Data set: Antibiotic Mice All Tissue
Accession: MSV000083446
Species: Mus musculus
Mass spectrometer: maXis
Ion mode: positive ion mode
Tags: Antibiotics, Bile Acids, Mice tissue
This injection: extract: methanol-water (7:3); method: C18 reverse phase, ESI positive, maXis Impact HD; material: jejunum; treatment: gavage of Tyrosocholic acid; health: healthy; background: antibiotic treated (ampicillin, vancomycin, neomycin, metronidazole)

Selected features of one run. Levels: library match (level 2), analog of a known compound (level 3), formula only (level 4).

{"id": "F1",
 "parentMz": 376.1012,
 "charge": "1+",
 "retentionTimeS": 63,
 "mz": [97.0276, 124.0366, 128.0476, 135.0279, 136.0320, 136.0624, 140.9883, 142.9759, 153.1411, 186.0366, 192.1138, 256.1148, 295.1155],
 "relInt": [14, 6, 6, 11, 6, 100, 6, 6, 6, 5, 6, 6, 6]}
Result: Ion C12H19N5O7P+, likely [M+H]+ of C12H18N5O7P; structure open. Class: Purine nucleotides.
Peaks: 128.0476 C2H11NO3P+; 97.0276 C5H5O2+
Chance of each structure for C12H18N5O7P [M+H]+: CCOP(=O)(O)OCC1OC(n2cnc3c(N)ncnc32)C(O)C1O, p=0.20; none of these, p=0.80

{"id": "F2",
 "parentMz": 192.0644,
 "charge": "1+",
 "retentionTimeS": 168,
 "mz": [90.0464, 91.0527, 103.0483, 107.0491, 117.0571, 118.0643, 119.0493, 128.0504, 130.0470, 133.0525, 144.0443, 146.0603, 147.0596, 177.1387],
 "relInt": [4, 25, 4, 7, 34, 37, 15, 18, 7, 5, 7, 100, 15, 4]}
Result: Level 2: 5-hydroxyindole-3-acetic acid | C10H9NO3 | [M+H]+ | O=C(O)Cc1c[nH]c2ccc(O)cc12. (Indoles and derivatives).
Peaks: 146.0603 C9H8NO+; 128.0504 C9H6N+; 119.0493 C8H7O+; 118.0643 C8H8N+; 117.0571 C8H7N+•

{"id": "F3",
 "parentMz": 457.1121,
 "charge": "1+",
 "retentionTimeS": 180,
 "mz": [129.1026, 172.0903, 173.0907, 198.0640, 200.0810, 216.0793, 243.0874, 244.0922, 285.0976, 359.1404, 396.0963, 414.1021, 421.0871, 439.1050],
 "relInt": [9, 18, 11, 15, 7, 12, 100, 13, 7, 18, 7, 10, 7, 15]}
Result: Ion C17H22N4O9P+, likely [M+H]+ of C17H21N4O9P; structure open. Class: Pteridines and derivatives.
Peaks: 396.0963 C16H19N3O7P+; 216.0793 C9H15NO3P+; 200.0810 C11H10N3O+; 198.0640 C4H13N3O4P+; 129.1026 C6H13N2O+
Chance of each structure for C17H21N4O9P [M+H]+: flavin mononucleotide, Cc1cc2nc3c(O)nc(=O)nc-3n(CC(O)C(O)C(O)COP(=O)(O)O)c2cc1C, p=0.30; Cc1ccc2c(nc3c(=O)[nH]c(=O)nc-3n2CC(O)C(O)C(O)COP(=O)(O)O)c1C, p=0.08; Cc1cc2nc3c(=O)[nH]c(=O)nc-3n(CC(O)C(OP(=O)(O)O)C(O)CO)c2cc1C, p=0.06; Cc1cc2nc3c(=O)[nH]c(=O)nc-3n(CC(O)C(O)C(CO)OP(=O)(O)O)c2cc1C, p=0.04; Cc1cc2nc3c(=O)n(P(=O)(O)O)c(=O)nc-3n(CC(O)C(O)C(O)CO)c2cc1C, p=0.03; none of these, p=0.49

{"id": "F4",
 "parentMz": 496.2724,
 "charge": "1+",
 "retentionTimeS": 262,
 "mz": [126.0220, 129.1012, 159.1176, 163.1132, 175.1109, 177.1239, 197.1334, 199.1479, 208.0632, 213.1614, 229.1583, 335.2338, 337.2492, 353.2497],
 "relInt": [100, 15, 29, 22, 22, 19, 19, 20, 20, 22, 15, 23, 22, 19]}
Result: Ion formula C26H42NO6S+; adduct and structure open. Class: Steroids and steroid derivatives.
Peaks: 353.2497 C21H37O2S+; 229.1583 C16H21O+; 208.0632 C7H14NO4S+; 199.1479 C15H19+; 197.1334 C15H17+; 175.1109 C12H15O+; 159.1176 C12H15+; 126.0220 C2H8NO3S+

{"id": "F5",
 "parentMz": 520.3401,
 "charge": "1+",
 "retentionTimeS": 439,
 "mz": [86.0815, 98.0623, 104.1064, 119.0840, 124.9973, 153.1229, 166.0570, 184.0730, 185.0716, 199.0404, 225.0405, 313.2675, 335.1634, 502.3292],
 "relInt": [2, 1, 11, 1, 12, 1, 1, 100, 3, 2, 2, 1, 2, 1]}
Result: lysophosphatidylcholine; LPC 18:2; C26H50NO7P; [M+H]+. The chain is known only by its carbons and double bonds.
Peaks: 184.0730 C5H15NO4P+; 104.1064 C5H14NO+

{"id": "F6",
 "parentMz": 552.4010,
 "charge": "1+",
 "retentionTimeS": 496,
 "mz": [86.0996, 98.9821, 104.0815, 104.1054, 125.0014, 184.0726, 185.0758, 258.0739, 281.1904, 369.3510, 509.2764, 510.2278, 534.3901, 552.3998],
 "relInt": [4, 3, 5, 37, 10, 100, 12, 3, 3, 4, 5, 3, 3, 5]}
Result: C28H58NO7P, seen as [M+H]+: LPC 20:0. The spectrum does not separate it from LPC 20:0 or its isomer PC O-20:0. Belongs to lysophosphatidylcholine.
Peaks: 552.3998 precursor; 534.3901 C28H57NO6P+; 184.0726 C5H15NO4P+

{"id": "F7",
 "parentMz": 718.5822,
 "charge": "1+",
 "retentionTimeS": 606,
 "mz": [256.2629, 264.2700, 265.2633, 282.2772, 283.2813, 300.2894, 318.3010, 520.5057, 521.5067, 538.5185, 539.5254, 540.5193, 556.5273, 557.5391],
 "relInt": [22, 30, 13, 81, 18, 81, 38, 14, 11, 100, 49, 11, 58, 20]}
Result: Ion C40H80NO9+, likely [M+H]+ of C40H79NO9; structure open. Class: Fatty Acyls.
Peaks: 556.5273 C34H70NO4+; 538.5185 C34H68NO3+; 521.5067 C38H65+; 318.3010 C18H40NO3+; 300.2894 C18H38NO2+; 256.2629 C16H34NO+
